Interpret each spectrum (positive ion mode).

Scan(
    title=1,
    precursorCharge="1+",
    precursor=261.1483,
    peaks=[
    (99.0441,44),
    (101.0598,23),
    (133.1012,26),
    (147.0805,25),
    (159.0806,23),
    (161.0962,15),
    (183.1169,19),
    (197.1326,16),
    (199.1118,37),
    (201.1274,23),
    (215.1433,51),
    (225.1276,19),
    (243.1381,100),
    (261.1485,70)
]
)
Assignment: Ion formula C16H21O3+; adduct and structure open. Observed at 256 s.
Assigned peaks: 261.1485 = C16H21O3+ (precursor); 243.1381 = C16H19O2+; 225.1276 = C16H17O+; 215.1433 = C15H19O+; 201.1274 = C14H17O+; 199.1118 = C14H15O+; 197.1326 = C15H17+; 183.1169 = C14H15+; 161.0962 = C11H13O+; 159.0806 = C11H11O+; 147.0805 = C10H11O+; 133.1012 = C10H13+; 101.0598 = C5H9O2+; 99.0441 = C5H7O2+

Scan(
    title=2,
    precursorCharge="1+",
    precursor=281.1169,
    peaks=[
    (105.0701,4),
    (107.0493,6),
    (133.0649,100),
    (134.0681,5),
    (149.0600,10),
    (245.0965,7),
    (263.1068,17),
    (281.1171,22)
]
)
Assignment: Ion formula C18H17O3+; adduct and structure open. Likely class: Furanoid lignans. Observed at 256 s.
Assigned peaks: 281.1171 = C18H17O3+ (precursor); 263.1068 = C18H15O2+; 245.0965 = C18H13O+; 149.0600 = C9H9O2+; 133.0649 = C9H9O+; 107.0493 = C7H7O+
Possible structures for C18H18O4 [M+H-H2O]+ (probability): Enterolactone, O=C1OCC(Cc2cccc(O)c2)C1Cc1cccc(O)c1: 30%; other: 70%

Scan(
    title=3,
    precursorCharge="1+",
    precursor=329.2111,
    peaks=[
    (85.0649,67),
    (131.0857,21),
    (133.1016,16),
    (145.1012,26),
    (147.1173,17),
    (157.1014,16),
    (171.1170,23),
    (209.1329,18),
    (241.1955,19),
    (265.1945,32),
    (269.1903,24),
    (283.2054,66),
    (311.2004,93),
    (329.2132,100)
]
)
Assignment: Ion formula C21H29O3+; adduct and structure open. Observed at 259 s.
Assigned peaks: 329.2132 = C21H29O3+ (precursor); 311.2004 = C21H27O2+; 283.2054 = C20H27O+; 269.1903 = C19H25O+; 265.1945 = C20H25+; 241.1955 = C18H25+; 209.1329 = C16H17+; 171.1170 = C13H15+; 157.1014 = C12H13+; 147.1173 = C11H15+; 145.1012 = C11H13+; 133.1016 = C10H13+; 131.0857 = C10H11+; 85.0649 = C5H9O+

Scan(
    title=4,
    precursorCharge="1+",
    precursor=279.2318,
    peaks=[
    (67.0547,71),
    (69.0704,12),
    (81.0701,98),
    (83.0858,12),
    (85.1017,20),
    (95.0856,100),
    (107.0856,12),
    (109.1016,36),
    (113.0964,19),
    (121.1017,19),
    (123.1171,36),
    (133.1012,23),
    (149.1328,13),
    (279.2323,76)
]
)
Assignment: Ion formula C18H31O2+; adduct and structure open. Observed at 268 s.
Assigned peaks: 279.2323 = C18H31O2+ (precursor); 149.1328 = C11H17+; 133.1012 = C10H13+; 123.1171 = C9H15+; 121.1017 = C9H13+; 113.0964 = C7H13O+; 109.1016 = C8H13+; 107.0856 = C8H11+; 95.0856 = C7H11+; 85.1017 = C6H13+; 83.0858 = C6H11+; 81.0701 = C6H9+; 69.0704 = C5H9+; 67.0547 = C5H7+

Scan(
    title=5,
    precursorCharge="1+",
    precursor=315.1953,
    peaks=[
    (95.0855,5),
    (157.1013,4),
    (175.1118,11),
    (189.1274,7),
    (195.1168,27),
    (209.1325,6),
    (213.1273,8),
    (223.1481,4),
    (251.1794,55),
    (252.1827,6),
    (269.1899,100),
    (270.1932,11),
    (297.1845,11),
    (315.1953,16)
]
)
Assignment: Ion formula C20H27O3+; adduct and structure open. Observed at 276 s.
Assigned peaks: 315.1953 = C20H27O3+ (precursor); 297.1845 = C20H25O2+; 269.1899 = C19H25O+; 251.1794 = C19H23+; 223.1481 = C17H19+; 213.1273 = C15H17O+; 209.1325 = C16H17+; 195.1168 = C15H15+; 189.1274 = C13H17O+; 175.1118 = C12H15O+; 157.1013 = C12H13+; 95.0855 = C7H11+

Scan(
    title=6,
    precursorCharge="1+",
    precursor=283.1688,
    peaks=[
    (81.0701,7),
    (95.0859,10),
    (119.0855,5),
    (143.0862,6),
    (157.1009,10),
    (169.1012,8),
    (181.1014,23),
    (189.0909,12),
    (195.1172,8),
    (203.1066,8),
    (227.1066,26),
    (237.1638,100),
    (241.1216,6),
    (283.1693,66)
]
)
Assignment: Tentative composition C19H23O2+. Observed at 277 s.
Assigned peaks: 283.1693 = C19H23O2+ (precursor); 241.1216 = C16H17O2+; 237.1638 = C18H21+; 227.1066 = C15H15O2+; 203.1066 = C13H15O2+; 195.1172 = C15H15+; 189.0909 = C12H13O2+; 181.1014 = C14H13+; 169.1012 = C13H13+; 157.1009 = C12H13+; 143.0862 = C11H11+; 119.0855 = C9H11+; 95.0859 = C7H11+; 81.0701 = C6H9+

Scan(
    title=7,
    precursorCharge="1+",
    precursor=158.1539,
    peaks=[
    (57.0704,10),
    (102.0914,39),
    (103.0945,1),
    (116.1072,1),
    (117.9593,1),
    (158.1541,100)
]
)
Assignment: C9H20NO+; most likely C9H19NO as [M+H]+. No structure assigned. Observed at 278 s.
Assigned peaks: 158.1541 = C9H20NO+ (precursor); 102.0914 = C5H12NO+; 57.0704 = C4H9+

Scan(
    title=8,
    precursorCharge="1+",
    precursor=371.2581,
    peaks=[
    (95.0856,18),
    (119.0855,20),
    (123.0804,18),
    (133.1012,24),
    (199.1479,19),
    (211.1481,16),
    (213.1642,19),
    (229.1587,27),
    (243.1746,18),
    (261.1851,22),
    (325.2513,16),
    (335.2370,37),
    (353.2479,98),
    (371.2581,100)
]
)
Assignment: Ion formula C24H35O3+; adduct and structure open. Likely class: Steroids and steroid derivatives. Observed at 278 s.
Assigned peaks: 371.2581 = C24H35O3+ (precursor); 353.2479 = C24H33O2+; 335.2370 = C24H31O+; 261.1851 = C17H25O2+; 243.1746 = C17H23O+; 229.1587 = C16H21O+; 213.1642 = C16H21+; 211.1481 = C16H19+; 199.1479 = C15H19+; 133.1012 = C10H13+; 123.0804 = C8H11O+; 119.0855 = C9H11+; 95.0856 = C7H11+

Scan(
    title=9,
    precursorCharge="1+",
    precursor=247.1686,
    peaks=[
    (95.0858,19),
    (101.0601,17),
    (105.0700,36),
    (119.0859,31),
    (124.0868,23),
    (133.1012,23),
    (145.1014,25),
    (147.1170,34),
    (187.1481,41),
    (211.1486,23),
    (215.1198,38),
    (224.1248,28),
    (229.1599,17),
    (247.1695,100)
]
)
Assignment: Ion formula C16H23O2+; adduct and structure open. Observed at 281 s.
Assigned peaks: 247.1695 = C16H23O2+ (precursor); 229.1599 = C16H21O+; 211.1486 = C16H19+; 187.1481 = C14H19+; 147.1170 = C11H15+; 145.1014 = C11H13+; 133.1012 = C10H13+; 119.0859 = C9H11+; 105.0700 = C8H9+; 101.0601 = C5H9O2+; 95.0858 = C7H11+

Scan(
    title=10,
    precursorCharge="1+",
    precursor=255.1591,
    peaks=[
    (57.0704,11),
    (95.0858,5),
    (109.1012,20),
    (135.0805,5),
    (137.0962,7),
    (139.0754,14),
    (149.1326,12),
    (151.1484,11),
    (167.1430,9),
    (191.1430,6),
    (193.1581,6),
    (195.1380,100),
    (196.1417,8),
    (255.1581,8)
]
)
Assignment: C14H23O4+; most likely C14H22O4 as [M+H]+. No structure assigned. Observed at 286 s.
Assigned peaks: 255.1581 = C14H23O4+ (precursor); 195.1380 = C12H19O2+; 193.1581 = C13H21O+; 191.1430 = C13H19O+; 167.1430 = C11H19O+; 151.1484 = C11H19+; 149.1326 = C11H17+; 139.0754 = C8H11O2+; 137.0962 = C9H13O+; 135.0805 = C9H11O+; 109.1012 = C8H13+; 95.0858 = C7H11+; 57.0704 = C4H9+

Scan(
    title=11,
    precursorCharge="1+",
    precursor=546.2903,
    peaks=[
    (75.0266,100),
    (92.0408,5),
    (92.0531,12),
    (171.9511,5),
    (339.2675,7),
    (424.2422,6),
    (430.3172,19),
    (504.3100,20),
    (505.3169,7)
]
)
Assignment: No annotation. Observed at 293 s.

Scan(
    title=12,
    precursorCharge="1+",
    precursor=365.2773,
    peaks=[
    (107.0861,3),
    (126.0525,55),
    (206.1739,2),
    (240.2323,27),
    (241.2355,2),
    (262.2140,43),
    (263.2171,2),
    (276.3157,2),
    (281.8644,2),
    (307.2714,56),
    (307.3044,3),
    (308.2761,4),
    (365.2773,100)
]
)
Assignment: Lauramidopropyl betaine, CCCCCCCCCCCC(=O)NCCC[N+](C)(C)CC(=O)[O-] or a close isomer (C19H38N2O3, [M+Na]+). Likely class: Carboxylic acids and derivatives. Observed at 294 s.
Assigned peaks: 365.2773 = C19H38N2NaO3+ (precursor); 307.2714 = C17H36N2NaO+; 262.2140 = C15H29NNaO+; 240.2323 = C15H30NO+; 126.0525 = C4H9NNaO2+; 107.0861 = C8H11+
Possible structures for C19H38N2O3 [M+Na]+ (probability): Lauramidopropyl betaine, CCCCCCCCCCCC(=O)NCCC[N+](C)(C)CC(=O)[O-]: 94%; other: 6%

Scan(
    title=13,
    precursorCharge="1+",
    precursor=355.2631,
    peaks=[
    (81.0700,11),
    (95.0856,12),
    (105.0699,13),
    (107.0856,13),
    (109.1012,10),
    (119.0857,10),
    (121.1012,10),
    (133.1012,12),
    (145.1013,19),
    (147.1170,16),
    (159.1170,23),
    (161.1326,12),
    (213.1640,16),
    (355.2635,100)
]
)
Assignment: Ion formula C24H35O2+; adduct and structure open. Likely class: Steroids and steroid derivatives. Observed at 295 s.
Assigned peaks: 355.2635 = C24H35O2+ (precursor); 213.1640 = C16H21+; 161.1326 = C12H17+; 159.1170 = C12H15+; 147.1170 = C11H15+; 145.1013 = C11H13+; 133.1012 = C10H13+; 121.1012 = C9H13+; 119.0857 = C9H11+; 109.1012 = C8H13+; 107.0856 = C8H11+; 105.0699 = C8H9+; 95.0856 = C7H11+; 81.0700 = C6H9+

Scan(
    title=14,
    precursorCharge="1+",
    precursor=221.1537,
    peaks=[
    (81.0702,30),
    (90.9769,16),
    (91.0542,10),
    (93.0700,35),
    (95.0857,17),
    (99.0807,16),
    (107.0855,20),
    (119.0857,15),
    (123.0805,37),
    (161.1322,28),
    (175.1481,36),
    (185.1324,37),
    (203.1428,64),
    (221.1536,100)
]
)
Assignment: Ion formula C14H21O2+; adduct and structure open. Observed at 296 s.
Assigned peaks: 221.1536 = C14H21O2+ (precursor); 203.1428 = C14H19O+; 185.1324 = C14H17+; 175.1481 = C13H19+; 161.1322 = C12H17+; 123.0805 = C8H11O+; 119.0857 = C9H11+; 107.0855 = C8H11+; 99.0807 = C6H11O+; 95.0857 = C7H11+; 93.0700 = C7H9+; 91.0542 = C7H7+; 81.0702 = C6H9+

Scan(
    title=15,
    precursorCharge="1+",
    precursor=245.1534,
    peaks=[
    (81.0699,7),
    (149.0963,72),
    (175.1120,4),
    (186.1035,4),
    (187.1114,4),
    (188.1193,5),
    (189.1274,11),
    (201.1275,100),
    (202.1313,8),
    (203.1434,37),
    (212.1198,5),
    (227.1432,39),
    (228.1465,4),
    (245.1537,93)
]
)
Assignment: Ion formula C16H21O2+; adduct and structure open. Likely class: Benzopyrans. Observed at 297 s.
Assigned peaks: 245.1537 = C16H21O2+ (precursor); 227.1432 = C16H19O+; 203.1434 = C14H19O+; 201.1275 = C14H17O+; 189.1274 = C13H17O+; 175.1120 = C12H15O+; 149.0963 = C10H13O+; 81.0699 = C6H9+

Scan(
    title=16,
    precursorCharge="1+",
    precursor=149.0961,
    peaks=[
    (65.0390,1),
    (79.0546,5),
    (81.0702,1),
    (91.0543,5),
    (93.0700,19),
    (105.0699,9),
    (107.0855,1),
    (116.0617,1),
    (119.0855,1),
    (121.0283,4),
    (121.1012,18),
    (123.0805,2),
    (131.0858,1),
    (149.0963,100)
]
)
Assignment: Ion formula C10H13O+; adduct and structure open. Observed at 298 s.
Assigned peaks: 149.0963 = C10H13O+ (precursor); 123.0805 = C8H11O+; 121.1012 = C9H13+; 119.0855 = C9H11+; 107.0855 = C8H11+; 105.0699 = C8H9+; 93.0700 = C7H9+; 91.0543 = C7H7+; 79.0546 = C6H7+; 65.0390 = C5H5+

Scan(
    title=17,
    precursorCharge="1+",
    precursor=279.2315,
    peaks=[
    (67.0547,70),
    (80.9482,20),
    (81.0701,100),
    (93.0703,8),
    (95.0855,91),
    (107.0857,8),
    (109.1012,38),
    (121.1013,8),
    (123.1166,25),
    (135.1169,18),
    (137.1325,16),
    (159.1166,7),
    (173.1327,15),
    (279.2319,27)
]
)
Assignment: Ion formula C18H31O2+; adduct and structure open. Likely class: Fatty Acyls. Observed at 300 s.
Assigned peaks: 279.2319 = C18H31O2+ (precursor); 137.1325 = C10H17+; 135.1169 = C10H15+; 123.1166 = C9H15+; 121.1013 = C9H13+; 109.1012 = C8H13+; 107.0857 = C8H11+; 95.0855 = C7H11+; 93.0703 = C7H9+; 81.0701 = C6H9+; 67.0547 = C5H7+

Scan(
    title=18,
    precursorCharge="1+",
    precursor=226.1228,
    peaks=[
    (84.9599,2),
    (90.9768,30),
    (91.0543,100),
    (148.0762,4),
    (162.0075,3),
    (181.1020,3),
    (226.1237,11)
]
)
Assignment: Ion formula C15H16NO+; adduct and structure open. Observed at 304 s.
Assigned peaks: 226.1237 = C15H16NO+ (precursor); 148.0762 = C9H10NO+; 91.0543 = C7H7+

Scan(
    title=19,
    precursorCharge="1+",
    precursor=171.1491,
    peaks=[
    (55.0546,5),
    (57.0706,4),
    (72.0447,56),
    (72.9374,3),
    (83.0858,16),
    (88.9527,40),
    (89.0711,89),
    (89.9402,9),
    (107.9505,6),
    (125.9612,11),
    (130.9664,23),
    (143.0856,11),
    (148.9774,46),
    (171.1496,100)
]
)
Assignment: Ion formula C9H19N2O+; adduct and structure open. Observed at 306 s.
Assigned peaks: 171.1496 = C9H19N2O+ (precursor); 89.0711 = C3H9N2O+; 83.0858 = C6H11+; 72.0447 = C3H6NO+; 57.0706 = C4H9+; 55.0546 = C4H7+
Possible structures for C9H18N2O [M+H]+ (probability): 3-Cyclohexyl-1,1-dimethylurea, CN(C)C(=O)NC1CCCCC1: 37%; other: 63%

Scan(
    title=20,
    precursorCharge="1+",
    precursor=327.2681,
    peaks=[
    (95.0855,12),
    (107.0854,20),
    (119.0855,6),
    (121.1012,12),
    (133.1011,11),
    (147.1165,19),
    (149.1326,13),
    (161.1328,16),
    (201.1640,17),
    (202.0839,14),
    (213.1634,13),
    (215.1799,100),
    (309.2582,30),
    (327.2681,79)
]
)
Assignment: Ion formula C23H35O+; adduct and structure open. Likely class: Steroids and steroid derivatives. Observed at 307 s.
Assigned peaks: 327.2681 = C23H35O+ (precursor); 309.2582 = C23H33+; 215.1799 = C16H23+; 213.1634 = C16H21+; 201.1640 = C15H21+; 161.1328 = C12H17+; 149.1326 = C11H17+; 147.1165 = C11H15+; 133.1011 = C10H13+; 121.1012 = C9H13+; 119.0855 = C9H11+; 107.0854 = C8H11+; 95.0855 = C7H11+

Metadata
Source: Rattus norvegicus
Instrument: Q Exactive
Study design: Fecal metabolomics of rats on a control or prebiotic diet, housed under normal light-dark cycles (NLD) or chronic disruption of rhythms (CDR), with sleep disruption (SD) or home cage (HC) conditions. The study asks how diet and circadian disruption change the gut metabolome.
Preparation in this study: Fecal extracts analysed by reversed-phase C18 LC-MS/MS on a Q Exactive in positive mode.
This injection: treatment: prebiotic diet; material: feces; setting: normal light-dark cycle
Data set: ONR Primary - Rat - fecal
Repository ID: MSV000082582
